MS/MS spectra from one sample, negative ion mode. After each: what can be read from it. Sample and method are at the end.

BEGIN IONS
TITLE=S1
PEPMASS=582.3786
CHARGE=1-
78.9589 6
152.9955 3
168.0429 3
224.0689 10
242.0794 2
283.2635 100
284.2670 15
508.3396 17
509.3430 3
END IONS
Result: Lipid LPC 18:0 (C26H54NO7P, [M+CH3COO]-), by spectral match. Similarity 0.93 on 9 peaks. It comes off at 497 s. Collision energy 35.
Peaks: 508.3396: C25H51NO7P- (loss of C3H6O2); 283.2635: C18H35O2-; 242.0794: C7H17NO6P-; 224.0689: C7H15NO5P-; 168.0429: C4H11NO4P-; 152.9955: C3H6O5P-; 78.9589: O3P-

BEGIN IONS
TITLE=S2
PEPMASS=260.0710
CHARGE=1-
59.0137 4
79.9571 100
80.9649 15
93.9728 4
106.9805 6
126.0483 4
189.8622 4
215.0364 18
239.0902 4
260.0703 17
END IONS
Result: C9H14N3O4S-; most likely C9H15N3O4S as [M-H]-. No structure assigned. Confidence 0.96. It comes off at 504 s. Collision energy 35.
Peaks: 260.0703: C9H14N3O4S- precursor; 215.0364: C7H9N3O3S-•; 106.9805: C2H3O3S- (loss of C7H11N3O); 80.9649: HO3S- (loss of C9H13N3O); 59.0137: C2H3O2-

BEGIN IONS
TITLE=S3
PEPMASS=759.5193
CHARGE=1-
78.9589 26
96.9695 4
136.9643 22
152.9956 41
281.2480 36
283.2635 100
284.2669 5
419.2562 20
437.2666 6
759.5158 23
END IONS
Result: C41H76O10P-; most likely C41H77O10P as [M-H]-. No structure assigned. Confidence 0.94. It comes off at 512 s. Collision energy 35.
Peaks: 759.5158: C41H76O10P- precursor; 437.2666: C21H42O7P-; 419.2562: C21H40O6P-; 283.2635: C18H35O2-; 281.2480: C18H33O2-; 152.9956: C3H6O5P-; 136.9643: C2H2O5P-; 78.9589: O3P-

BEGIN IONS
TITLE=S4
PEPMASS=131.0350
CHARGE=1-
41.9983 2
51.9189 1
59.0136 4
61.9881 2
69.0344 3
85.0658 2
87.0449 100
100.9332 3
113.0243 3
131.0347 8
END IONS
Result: The ion is C5H7O4-. Confidence 1.00. It comes off at 548 s. Collision energy 35.
Peaks: 131.0347: C5H7O4- precursor; 87.0449: C4H7O2- (loss of CO2)

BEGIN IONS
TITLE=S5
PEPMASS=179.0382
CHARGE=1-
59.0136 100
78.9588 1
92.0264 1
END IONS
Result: C6H11O4S-; most likely C6H12O4S as [M-H]-. No structure assigned. Confidence 0.93. It comes off at 558 s. Collision energy 35.
Peaks: 59.0136: C2H3O2- (loss of C4H8O2S)

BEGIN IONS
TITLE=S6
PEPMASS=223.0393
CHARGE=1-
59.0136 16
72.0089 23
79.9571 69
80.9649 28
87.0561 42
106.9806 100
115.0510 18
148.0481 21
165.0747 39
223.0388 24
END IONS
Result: C6H11N2O5S-; most likely C6H12N2O5S as [M-H]-. No structure assigned. Confidence 0.97. It comes off at 575 s. Collision energy 35.
Peaks: 223.0388: C6H11N2O5S- precursor; 115.0510: C4H7N2O2- (loss of C2H4O3S); 106.9806: C2H3O3S- (loss of C4H8N2O2); 87.0561: C3H7N2O- (loss of C3H4O4S); 80.9649: HO3S- (loss of C6H10N2O2); 72.0089: C2H2NO2- (loss of C4H9NO3S); 59.0136: C2H3O2- (loss of C4H8N2O3S)

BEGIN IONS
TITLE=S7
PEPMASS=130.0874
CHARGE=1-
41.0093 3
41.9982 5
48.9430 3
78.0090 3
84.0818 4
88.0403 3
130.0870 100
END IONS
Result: The ion is C6H12NO2-. Likely class: Carboxylic acids and derivatives. Confidence 1.00. It comes off at 583 s. Collision energy 35.
Peaks: 130.0870: C6H12NO2- precursor; 88.0403: C3H6NO2- (loss of C3H6); 84.0818: C5H10N- (loss of CH2O2); 41.9982: CNO- (loss of C5H12O)

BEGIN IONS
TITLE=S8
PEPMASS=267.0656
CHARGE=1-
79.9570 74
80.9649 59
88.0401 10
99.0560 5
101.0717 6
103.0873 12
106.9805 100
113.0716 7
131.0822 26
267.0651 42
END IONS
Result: C8H15N2O6S-; most likely C8H16N2O6S as [M-H]-. No structure assigned. Confidence 0.98. It comes off at 587 s. Collision energy 35.
Candidates for C8H16N2O6S [M-H]-, with the chance of each: O=CN(CCO)CCN(C=O)CCS(=O)(=O)O: 0.48; other: 0.52
Peaks: 267.0651: C8H15N2O6S- precursor; 131.0822: C5H11N2O2- (loss of C3H4O4S); 113.0716: C5H9N2O- (loss of C3H6O5S); 106.9805: C2H3O3S- (loss of C6H12N2O3); 103.0873: C4H11N2O- (loss of C4H4O5S); 101.0717: C4H9N2O- (loss of C4H6O5S); 99.0560: C4H7N2O- (loss of C4H8O5S); 88.0401: C3H6NO2- (loss of C5H9NO4S); 80.9649: HO3S- (loss of C8H14N2O3)

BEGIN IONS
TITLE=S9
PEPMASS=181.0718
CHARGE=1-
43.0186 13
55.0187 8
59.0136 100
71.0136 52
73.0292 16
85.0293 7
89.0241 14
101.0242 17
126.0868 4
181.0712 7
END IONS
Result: [M-H]- of C6H14O6. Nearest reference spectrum Mannitol, OCC(O)C(O)C(O)C(O)CO; the fit is partial, so an isomer is as likely. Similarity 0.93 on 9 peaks. It comes off at 602 s. Collision energy 35.
Peaks: 181.0712: C6H13O6- precursor; 101.0242: C4H5O3- (loss of C2H8O3); 89.0241: C3H5O3- (loss of C3H8O3); 85.0293: C4H5O2- (loss of C2H8O4); 73.0292: C3H5O2- (loss of C3H8O4); 71.0136: C3H3O2- (loss of C3H10O4); 59.0136: C2H3O2- (loss of C4H10O4); 55.0187: C3H3O- (loss of C3H10O5); 43.0186: C2H3O- (loss of C4H10O5)

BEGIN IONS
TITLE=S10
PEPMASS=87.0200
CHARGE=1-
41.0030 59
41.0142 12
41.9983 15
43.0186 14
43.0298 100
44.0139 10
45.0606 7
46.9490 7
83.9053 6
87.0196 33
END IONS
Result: The ion is C2H3N2O2-. Confidence 0.99. It comes off at 602 s. Collision energy 35.
Peaks: 87.0196: C2H3N2O2- precursor; 44.0139: CH2NO- (loss of HNCO); 41.9983: CNO- (loss of CH3NO)

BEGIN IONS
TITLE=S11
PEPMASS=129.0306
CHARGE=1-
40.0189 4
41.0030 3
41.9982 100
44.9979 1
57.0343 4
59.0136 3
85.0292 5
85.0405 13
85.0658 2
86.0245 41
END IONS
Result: The ion is C4H5N2O3-. Likely class: Carboxylic acids and derivatives. Confidence 1.00. It comes off at 615 s. Collision energy 35.
Peaks: 86.0245: C3H4NO2- (loss of HNCO); 85.0405: C3H5N2O- (loss of CO2); 41.9982: CNO- (loss of C3H5NO2); 40.0189: C2H2N- (loss of C2H3NO3)

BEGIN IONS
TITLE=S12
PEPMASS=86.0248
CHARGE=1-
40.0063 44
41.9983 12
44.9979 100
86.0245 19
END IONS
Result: The ion is C3H4NO2-. Confidence 0.99. It comes off at 617 s. Collision energy 35.
Peaks: 86.0245: C3H4NO2- precursor; 44.9979: CHO2- (loss of C2H3N); 41.9983: CNO- (loss of C2H4O)

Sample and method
Source: Homo sapiens
Instrument: Thermo Orbitrap Fusion Lumos Tribrid
Preparation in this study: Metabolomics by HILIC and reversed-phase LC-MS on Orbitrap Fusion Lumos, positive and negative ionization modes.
Method: HILIC negative mode
Health: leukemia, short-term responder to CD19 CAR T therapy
Treatment: rapamycin (mTOR inhibitor)
Material: CAR-T cells
Data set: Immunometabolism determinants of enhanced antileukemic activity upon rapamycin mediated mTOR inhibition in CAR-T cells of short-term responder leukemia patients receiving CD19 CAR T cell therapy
